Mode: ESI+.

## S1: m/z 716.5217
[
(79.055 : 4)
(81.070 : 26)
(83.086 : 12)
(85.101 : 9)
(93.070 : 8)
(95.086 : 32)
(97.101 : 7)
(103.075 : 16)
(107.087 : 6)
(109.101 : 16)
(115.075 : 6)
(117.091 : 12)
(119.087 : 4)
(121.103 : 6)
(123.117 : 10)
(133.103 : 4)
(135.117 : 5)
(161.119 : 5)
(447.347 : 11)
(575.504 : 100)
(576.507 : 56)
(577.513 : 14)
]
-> Fragments are those of a phosphatidylethanolamine. Mass fits PE 34:2, C39H74NO8P, as [M+H]+. Only the total of carbons and double bonds is known. Retention time: 292 s.
Fragment ions: 79.055 C6H7+; 81.070 C6H9+; 83.086 C6H11+; 85.101 C6H13+; 93.070 C7H9+; 95.086 C7H11+; 97.101 C7H13+; 103.075 C5H11O2+; 109.101 C8H13+; 115.075 C6H11O2+; 117.091 C6H13O2+; 123.117 C9H15+; 135.117 C10H15+; 447.347 C28H47O4+; 575.504 C37H67O4+

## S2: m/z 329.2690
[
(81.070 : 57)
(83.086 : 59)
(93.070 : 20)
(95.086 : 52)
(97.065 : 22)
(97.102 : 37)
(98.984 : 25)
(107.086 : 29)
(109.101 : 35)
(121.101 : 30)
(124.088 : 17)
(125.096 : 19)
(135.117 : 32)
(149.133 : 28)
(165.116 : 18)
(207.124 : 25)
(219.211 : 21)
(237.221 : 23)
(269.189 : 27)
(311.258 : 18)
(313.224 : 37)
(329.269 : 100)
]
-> Ion C19H37O4+, likely [M+H]+ of C19H36O4; structure open. Likely class: Glycerolipids. Estimated probability 0.84. Retention time: 295 s.
Fragment ions: 81.070 C6H9+; 83.086 C6H11+; 93.070 C7H9+; 95.086 C7H11+; 97.065 C6H9O+; 97.102 C7H13+; 107.086 C8H11+; 109.101 C8H13+; 121.101 C9H13+; 125.096 C8H13O+; 135.117 C10H15+; 149.133 C11H17+; 219.211 C16H27+; 237.221 C16H29O+; 311.258 C19H35O3+; 329.269 precursor

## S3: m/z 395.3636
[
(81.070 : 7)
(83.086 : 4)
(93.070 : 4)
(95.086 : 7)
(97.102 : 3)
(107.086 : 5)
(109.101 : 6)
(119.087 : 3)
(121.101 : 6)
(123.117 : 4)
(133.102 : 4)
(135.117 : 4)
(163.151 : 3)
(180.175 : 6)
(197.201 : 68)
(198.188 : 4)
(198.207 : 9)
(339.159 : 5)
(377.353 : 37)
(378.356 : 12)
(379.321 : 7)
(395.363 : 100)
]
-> Tentative composition C24H47N2O2+. Estimated probability 0.87. Retention time: 301 s.
Fragment ions: 81.070 C6H9+; 83.086 C6H11+; 93.070 C7H9+; 95.086 C7H11+; 97.102 C7H13+; 107.086 C8H11+; 109.101 C8H13+; 121.101 C9H13+; 123.117 C9H15+; 133.102 C10H13+; 135.117 C10H15+; 180.175 C12H22N+; 197.201 C12H25N2+; 377.353 C24H45N2O+; 395.363 precursor

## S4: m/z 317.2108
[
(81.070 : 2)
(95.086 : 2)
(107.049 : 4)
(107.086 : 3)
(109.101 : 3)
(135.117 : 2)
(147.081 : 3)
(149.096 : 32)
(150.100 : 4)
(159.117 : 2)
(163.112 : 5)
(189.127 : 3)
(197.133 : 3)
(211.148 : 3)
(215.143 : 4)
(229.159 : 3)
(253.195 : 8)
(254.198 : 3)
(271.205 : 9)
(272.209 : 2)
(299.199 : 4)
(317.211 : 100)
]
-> The ion is C20H29O3+. Likely class: Prenol lipids. Estimated probability 1.00. Retention time: 302 s.
Fragment ions: 81.070 C6H9+; 95.086 C7H11+; 107.049 C7H7O+; 107.086 C8H11+; 109.101 C8H13+; 135.117 C10H15+; 147.081 C10H11O+; 149.096 C10H13O+; 159.117 C12H15+; 163.112 C11H15O+; 189.127 C13H17O+; 197.133 C15H17+; 211.148 C16H19+; 215.143 C15H19O+; 229.159 C16H21O+; 253.195 C19H25+; 271.205 C19H27O+; 299.199 C20H27O2+; 317.211 precursor

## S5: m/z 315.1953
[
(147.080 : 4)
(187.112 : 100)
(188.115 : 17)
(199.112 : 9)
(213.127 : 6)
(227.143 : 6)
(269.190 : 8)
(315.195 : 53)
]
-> 1,4a-dimethyl-9-oxo-7-propan-2-yl-3,4,10,10a-tetrahydro-2H-phenanthrene-1-carboxylic acid, C20H26O3, [M+H]+, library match (level 2). SMILES CC(C)c1ccc2c(c1)C(=O)CC1C(C)(C(=O)O)CCCC21C. Class: Lipids and lipid-like molecules > Prenol lipids. Retention time: 306 s.
Fragment ions: 147.080 C10H11O+; 187.112 C13H15O+; 199.112 C14H15O+; 213.127 C15H17O+; 227.143 C16H19O+; 269.190 C19H25O+; 315.195 precursor

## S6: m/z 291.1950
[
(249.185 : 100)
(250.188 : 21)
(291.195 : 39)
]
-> The ion is C18H27O3+. Estimated probability 0.99. Retention time: 306 s.
Fragment ions: 249.185 C16H25O2+; 291.195 precursor

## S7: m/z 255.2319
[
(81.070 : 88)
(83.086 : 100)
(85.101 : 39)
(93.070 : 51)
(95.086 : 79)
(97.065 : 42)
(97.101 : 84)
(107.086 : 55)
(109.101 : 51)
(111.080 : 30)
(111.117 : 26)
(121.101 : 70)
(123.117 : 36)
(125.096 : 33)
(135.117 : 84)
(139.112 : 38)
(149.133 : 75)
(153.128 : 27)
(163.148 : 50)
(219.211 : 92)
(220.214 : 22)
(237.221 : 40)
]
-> The ion is C16H31O2+. Likely class: Fatty Acyls. Estimated probability 1.00. Retention time: 309 s.
Fragment ions: 81.070 C6H9+; 83.086 C6H11+; 85.101 C6H13+; 93.070 C7H9+; 95.086 C7H11+; 97.065 C6H9O+; 97.101 C7H13+; 107.086 C8H11+; 109.101 C8H13+; 111.080 C7H11O+; 111.117 C8H15+; 121.101 C9H13+; 123.117 C9H15+; 125.096 C8H13O+; 135.117 C10H15+; 139.112 C9H15O+; 153.128 C10H17O+; 219.211 C16H27+; 237.221 C16H29O+

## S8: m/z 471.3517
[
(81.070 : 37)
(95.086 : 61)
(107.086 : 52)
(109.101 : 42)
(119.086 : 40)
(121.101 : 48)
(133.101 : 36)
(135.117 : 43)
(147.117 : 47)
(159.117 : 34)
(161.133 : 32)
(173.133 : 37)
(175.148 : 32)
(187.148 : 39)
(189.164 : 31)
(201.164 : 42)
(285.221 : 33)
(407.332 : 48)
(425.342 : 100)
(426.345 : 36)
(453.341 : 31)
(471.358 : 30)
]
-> C28H44FN4O+ fits the precursor and fragments; [M+H]+ of C28H43FN4O. Structure not assigned. Retention time: 310 s.
Fragment ions: 81.070 C6H9+; 95.086 C7H11+; 107.086 C8H11+; 109.101 C8H13+; 119.086 C9H11+; 121.101 C9H13+; 133.101 C10H13+; 135.117 C10H15+; 147.117 C11H15+; 159.117 C12H15+; 161.133 C12H17+; 173.133 C13H17+; 175.148 C13H19+; 187.148 C14H19+; 189.164 C14H21+; 201.164 C15H21+; 285.221 C20H29O+; 425.342 C27H43N3O+•; 453.341 C28H42FN4+

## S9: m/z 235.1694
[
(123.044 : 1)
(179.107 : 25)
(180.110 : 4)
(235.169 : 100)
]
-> The ion is C15H23O2+. Estimated probability 1.00. Retention time: 312 s.
Fragment ions: 123.044 C7H7O2+; 179.107 C11H15O2+; 235.169 precursor

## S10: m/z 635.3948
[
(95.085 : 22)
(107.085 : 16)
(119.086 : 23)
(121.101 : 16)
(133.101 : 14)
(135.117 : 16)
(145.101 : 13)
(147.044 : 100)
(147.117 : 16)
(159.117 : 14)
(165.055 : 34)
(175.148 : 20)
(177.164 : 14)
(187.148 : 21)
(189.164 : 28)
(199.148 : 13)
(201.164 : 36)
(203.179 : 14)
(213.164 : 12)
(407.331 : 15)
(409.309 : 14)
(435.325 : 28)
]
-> Ion C39H55O7+, likely [M+H]+ of C39H54O7; structure open. Estimated probability 0.99. Retention time: 313 s.
Fragment ions: 95.085 C7H11+; 107.085 C8H11+; 119.086 C9H11+; 121.101 C9H13+; 133.101 C10H13+; 135.117 C10H15+; 145.101 C11H13+; 147.044 C9H7O2+; 147.117 C11H15+; 159.117 C12H15+; 165.055 C9H9O3+; 175.148 C13H19+; 177.164 C13H21+; 187.148 C14H19+; 189.164 C14H21+; 199.148 C15H19+; 201.164 C15H21+; 203.179 C15H23+; 213.164 C16H21+; 407.331 C29H43O+; 409.309 C28H41O2+; 435.325 C30H43O2+

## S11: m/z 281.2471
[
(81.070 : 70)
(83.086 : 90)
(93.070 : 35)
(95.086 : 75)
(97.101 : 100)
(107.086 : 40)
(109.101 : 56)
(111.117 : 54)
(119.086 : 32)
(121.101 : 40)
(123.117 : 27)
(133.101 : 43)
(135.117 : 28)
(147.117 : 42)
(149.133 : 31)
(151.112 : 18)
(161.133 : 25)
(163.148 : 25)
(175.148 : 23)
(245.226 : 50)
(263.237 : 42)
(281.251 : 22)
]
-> The ion is C18H33O2+. Likely class: Fatty Acyls. Estimated probability 1.00. Retention time: 316 s.
Fragment ions: 81.070 C6H9+; 83.086 C6H11+; 93.070 C7H9+; 95.086 C7H11+; 97.101 C7H13+; 107.086 C8H11+; 109.101 C8H13+; 111.117 C8H15+; 119.086 C9H11+; 121.101 C9H13+; 123.117 C9H15+; 133.101 C10H13+; 135.117 C10H15+; 147.117 C11H15+; 149.133 C11H17+; 151.112 C10H15O+; 163.148 C12H19+; 245.226 C18H29+; 263.237 C18H31O+; 281.251 precursor

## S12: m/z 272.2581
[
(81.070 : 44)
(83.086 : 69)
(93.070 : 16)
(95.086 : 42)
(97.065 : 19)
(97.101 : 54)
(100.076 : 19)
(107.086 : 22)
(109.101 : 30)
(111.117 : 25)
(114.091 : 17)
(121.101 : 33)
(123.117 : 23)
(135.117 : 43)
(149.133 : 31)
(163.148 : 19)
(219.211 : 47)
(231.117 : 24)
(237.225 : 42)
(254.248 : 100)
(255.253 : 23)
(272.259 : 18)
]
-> Tentative composition C16H34NO2+. Estimated probability 0.83. Retention time: 321 s.
Fragment ions: 81.070 C6H9+; 83.086 C6H11+; 93.070 C7H9+; 95.086 C7H11+; 97.065 C6H9O+; 97.101 C7H13+; 100.076 C5H10NO+; 107.086 C8H11+; 109.101 C8H13+; 111.117 C8H15+; 114.091 C6H12NO+; 121.101 C9H13+; 123.117 C9H15+; 135.117 C10H15+; 149.133 C11H17+; 219.211 C16H27+; 254.248 C16H32NO+; 272.259 precursor

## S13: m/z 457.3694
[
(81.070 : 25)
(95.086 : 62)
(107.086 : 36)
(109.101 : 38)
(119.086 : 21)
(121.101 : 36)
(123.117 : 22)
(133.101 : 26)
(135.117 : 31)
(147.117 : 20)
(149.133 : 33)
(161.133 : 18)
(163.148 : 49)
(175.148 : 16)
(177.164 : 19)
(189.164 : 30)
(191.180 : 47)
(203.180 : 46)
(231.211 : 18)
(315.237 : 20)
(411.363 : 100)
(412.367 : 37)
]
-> Ion C30H49O3+, likely [M+H]+ of C30H48O3; structure open. Likely class: Prenol lipids. Estimated probability 0.95. Retention time: 340 s.
Possible structures for C30H48O3 [M+H]+ (probability): Oleanolic acid, CC1(C)CCC2(C(=O)O)CCC3(C)C(=CCC4C5(C)CCC(O)C(C)(C)C5CCC43C)C2C1: 0.30; Ursolic acid, CC1CCC2(C(=O)O)CCC3(C)C(=CCC4C5(C)CCC(O)C(C)(C)C5CCC43C)C2C1C: 0.15; CC(C)=C1CCC2(C(=O)O)CCC3(C)C(CCC4C5(C)CCC(O)C(C)(C)C5CCC43C)C12: 0.08; 28-oxoallobetulin, CC1(C)CCC23CCC4(C)C(CCC5C6(C)CCC(O)C(C)(C)C6CCC54C)C2C1OC3=O: 0.04; Maprounic acid, CC1(C)CCC2(C(=O)O)CC=C3C(C)(CCC4C3(C)CCC3C(C)(C)C(O)CCC43C)C2C1: 0.03; not listed: 0.40
Fragment ions: 81.070 C6H9+; 95.086 C7H11+; 107.086 C8H11+; 109.101 C8H13+; 119.086 C9H11+; 121.101 C9H13+; 123.117 C9H15+; 133.101 C10H13+; 135.117 C10H15+; 147.117 C11H15+; 149.133 C11H17+; 161.133 C12H17+; 163.148 C12H19+; 175.148 C13H19+; 177.164 C13H21+; 189.164 C14H21+; 191.180 C14H23+; 203.180 C15H23+; 231.211 C17H27+; 411.363 C29H47O+

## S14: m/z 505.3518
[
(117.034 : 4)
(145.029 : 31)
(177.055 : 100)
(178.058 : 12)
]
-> The ion is C30H49O6+. Estimated probability 1.00. Retention time: 350 s.
Fragment ions: 117.034 C8H5O+; 145.029 C9H5O2+; 177.055 C10H9O3+

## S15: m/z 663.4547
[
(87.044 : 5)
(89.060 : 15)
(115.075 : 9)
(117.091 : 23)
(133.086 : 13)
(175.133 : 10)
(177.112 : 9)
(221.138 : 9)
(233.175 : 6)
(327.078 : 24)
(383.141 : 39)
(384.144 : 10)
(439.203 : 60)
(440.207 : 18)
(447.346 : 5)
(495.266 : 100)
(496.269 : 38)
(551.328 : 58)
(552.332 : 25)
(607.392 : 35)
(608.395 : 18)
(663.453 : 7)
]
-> Formula C42H63O4P, ion [M+H]+. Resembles Tris(2,4-di-tert-butylphenyl)phosphate (CC(C)(C)c1ccc(OP(=O)(Oc2ccc(C(C)(C)C)cc2C(C)(C)C)Oc2ccc(C(C)(C)C)cc2C(C)(C)C)c(C(C)(C)C)c1) but not peak for peak; possibly an isomer. Belongs to Organic acids and derivatives / Organic phosphoric acids and derivatives. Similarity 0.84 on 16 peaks. Retention time: 356 s.
Fragment ions: 327.078 C18H16O4P+; 383.141 C22H24O4P+; 439.203 C26H32O4P+; 495.266 C30H40O4P+; 551.328 C34H48O4P+; 607.392 C38H56O4P+; 663.453 precursor

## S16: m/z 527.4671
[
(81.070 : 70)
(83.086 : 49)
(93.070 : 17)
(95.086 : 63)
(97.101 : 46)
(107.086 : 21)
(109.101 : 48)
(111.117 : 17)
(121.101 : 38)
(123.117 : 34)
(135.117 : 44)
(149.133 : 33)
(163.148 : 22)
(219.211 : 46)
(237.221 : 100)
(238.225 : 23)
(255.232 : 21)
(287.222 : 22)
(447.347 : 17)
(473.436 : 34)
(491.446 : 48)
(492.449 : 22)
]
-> Ion C32H63O5+, likely [M+H]+ of C32H62O5; structure open. Estimated probability 0.93. Retention time: 381 s.
Possible structures for C32H62O5 [M+H]+ (probability): 16-(16-hydroxyhexadecanoyloxy)hexadecanoic acid, O=C(O)CCCCCCCCCCCCCCCOC(=O)CCCCCCCCCCCCCCCO: 0.31; 16-hydroxyhexadecanoyl 16-hydroxyhexadecanoate, O=C(CCCCCCCCCCCCCCCO)OC(=O)CCCCCCCCCCCCCCCO: 0.05; not listed: 0.64
Fragment ions: 81.070 C6H9+; 83.086 C6H11+; 93.070 C7H9+; 95.086 C7H11+; 97.101 C7H13+; 107.086 C8H11+; 109.101 C8H13+; 111.117 C8H15+; 121.101 C9H13+; 123.117 C9H15+; 135.117 C10H15+; 149.133 C11H17+; 163.148 C12H19+; 219.211 C16H27+; 237.221 C16H29O+; 255.232 C16H31O2+; 287.222 C16H31O4+; 473.436 C32H57O2+; 491.446 C32H59O3+

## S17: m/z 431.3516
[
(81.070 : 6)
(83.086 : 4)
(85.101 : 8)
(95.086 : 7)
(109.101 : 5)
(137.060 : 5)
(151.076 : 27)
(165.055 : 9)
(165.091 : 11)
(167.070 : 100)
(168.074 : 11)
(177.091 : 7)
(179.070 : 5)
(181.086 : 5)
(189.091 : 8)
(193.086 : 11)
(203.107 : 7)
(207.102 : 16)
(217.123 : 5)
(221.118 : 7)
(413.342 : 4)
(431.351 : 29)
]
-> The ion is C28H47O3+. Estimated probability 0.99. Retention time: 398 s.
Fragment ions: 81.070 C6H9+; 83.086 C6H11+; 85.101 C6H13+; 95.086 C7H11+; 109.101 C8H13+; 137.060 C8H9O2+; 151.076 C9H11O2+; 165.055 C9H9O3+; 165.091 C10H13O2+; 167.070 C9H11O3+; 177.091 C11H13O2+; 179.070 C10H11O3+; 181.086 C10H13O3+; 189.091 C12H13O2+; 193.086 C11H13O3+; 203.107 C13H15O2+; 207.102 C12H15O3+; 217.123 C14H17O2+; 221.118 C13H17O3+; 413.342 C28H45O2+; 431.351 precursor

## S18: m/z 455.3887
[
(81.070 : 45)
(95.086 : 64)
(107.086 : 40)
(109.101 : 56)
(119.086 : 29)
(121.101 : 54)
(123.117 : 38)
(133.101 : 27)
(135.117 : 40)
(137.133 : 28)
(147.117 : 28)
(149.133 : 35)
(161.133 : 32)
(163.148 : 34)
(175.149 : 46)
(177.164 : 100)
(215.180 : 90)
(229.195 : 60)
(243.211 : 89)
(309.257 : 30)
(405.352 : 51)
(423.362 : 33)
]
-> The ion is C31H51O2+. Likely class: Prenol lipids. Estimated probability 1.00. Retention time: 402 s.
Fragment ions: 81.070 C6H9+; 95.086 C7H11+; 107.086 C8H11+; 109.101 C8H13+; 119.086 C9H11+; 121.101 C9H13+; 123.117 C9H15+; 133.101 C10H13+; 135.117 C10H15+; 137.133 C10H17+; 147.117 C11H15+; 149.133 C11H17+; 161.133 C12H17+; 163.148 C12H19+; 175.149 C13H19+; 177.164 C13H21+; 215.180 C16H23+; 229.195 C17H25+; 243.211 C18H27+; 309.257 C23H33+; 405.352 C30H45+; 423.362 C30H47O+

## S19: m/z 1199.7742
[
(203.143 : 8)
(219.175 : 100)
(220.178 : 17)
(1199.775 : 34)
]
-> C73H108O12, seen as [M+Na]+; assigned to Antioxidant 1010, CC(C)(C)c1cc(CCC(=O)OCC(COC(=O)CCc2cc(C(C)(C)C)c(O)c(C(C)(C)C)c2)(COC(=O)CCc2cc(C(C)(C)C)c(O)c(C(C)(C)C)c2)COC(=O)CCc2cc(C(C)(C)C)c(O)c(C(C)(C)C)c2)cc(C(C)(C)C)c1O. Estimated probability 0.96. Retention time: 409 s.
Possible structures for C73H108O12 [M+Na]+ (probability): Antioxidant 1010, CC(C)(C)c1cc(CCC(=O)OCC(COC(=O)CCc2cc(C(C)(C)C)c(O)c(C(C)(C)C)c2)(COC(=O)CCc2cc(C(C)(C)C)c(O)c(C(C)(C)C)c2)COC(=O)CCc2cc(C(C)(C)C)c(O)c(C(C)(C)C)c2)cc(C(C)(C)C)c1O: 0.96; not listed: 0.04
Fragment ions: 203.143 C14H19O+; 219.175 C15H23O+ (piece *Cc1cc(C(C)(C)C)c(O)c(C(C)(C)C)c1); 1199.775 precursor

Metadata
Organism: Zea mays
Instrument: Q-Exactive
Preparation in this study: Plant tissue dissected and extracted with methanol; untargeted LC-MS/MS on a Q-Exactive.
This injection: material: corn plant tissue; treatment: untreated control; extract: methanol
Study: Corn-Bacillus Interaction V
Tags: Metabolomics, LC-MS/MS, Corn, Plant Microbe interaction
